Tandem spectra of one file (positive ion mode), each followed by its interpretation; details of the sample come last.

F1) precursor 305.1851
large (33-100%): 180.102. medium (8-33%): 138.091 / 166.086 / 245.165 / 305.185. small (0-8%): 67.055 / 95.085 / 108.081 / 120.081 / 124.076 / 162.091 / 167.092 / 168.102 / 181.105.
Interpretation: Ion formula C17H25N2O3+; adduct and structure open. (p = 0.98). Retention 205 s.

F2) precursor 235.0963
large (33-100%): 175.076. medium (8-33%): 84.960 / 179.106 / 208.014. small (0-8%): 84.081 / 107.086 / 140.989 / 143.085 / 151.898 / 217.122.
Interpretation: Main product ions: 179.106 C11H15O2+, 175.076 C11H11O2+, 107.086 C8H11+. Ion formula C13H15O4+; adduct and structure open. (p = 0.95). Retention 208 s.

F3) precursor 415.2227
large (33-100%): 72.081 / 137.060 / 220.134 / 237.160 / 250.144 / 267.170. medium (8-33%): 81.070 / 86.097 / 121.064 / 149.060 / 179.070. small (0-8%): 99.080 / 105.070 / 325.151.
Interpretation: Peaks explained: 267.170 C14H23N2O3+, 250.144 C14H20NO3+, 237.160 C13H21N2O2+, 220.134 C13H18NO2+, 137.060 C8H9O2+, 72.081 C4H10N+. C23H31N2O5+; most likely C23H30N2O5 as [M+H]+. No structure assigned. Class: Phenols. (p = 0.95). Retention 209 s.
Ranked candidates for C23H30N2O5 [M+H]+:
- COc1cc(CCC(=O)NCCCCNC(=O)CCc2ccc(O)cc2)ccc1O (in silico): 0.20
- none of these: 0.80

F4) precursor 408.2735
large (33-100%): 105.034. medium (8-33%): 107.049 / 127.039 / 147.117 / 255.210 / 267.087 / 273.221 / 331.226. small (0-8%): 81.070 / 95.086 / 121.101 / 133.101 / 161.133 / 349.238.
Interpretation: Assigned ions: 107.049 C7H7O+, 105.034 C7H5O+. Ion formula C23H38NO5+; adduct and structure open. (p = 0.95). Retention 217 s.

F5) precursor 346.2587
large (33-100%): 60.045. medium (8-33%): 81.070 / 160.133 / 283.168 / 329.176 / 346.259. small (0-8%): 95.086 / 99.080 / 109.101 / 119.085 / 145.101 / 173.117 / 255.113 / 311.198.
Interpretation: Peaks explained: 160.133 C8H18NO2+, 109.101 C8H13+, 99.080 C6H11O+, 95.086 C7H11+, 81.070 C6H9+, 60.045 C2H6NO+. Ion formula C18H36NO5+; adduct and structure open. (p = 0.94). Retention 228 s.

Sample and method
Species: Rattus norvegicus
MS platform: maXis
Sample: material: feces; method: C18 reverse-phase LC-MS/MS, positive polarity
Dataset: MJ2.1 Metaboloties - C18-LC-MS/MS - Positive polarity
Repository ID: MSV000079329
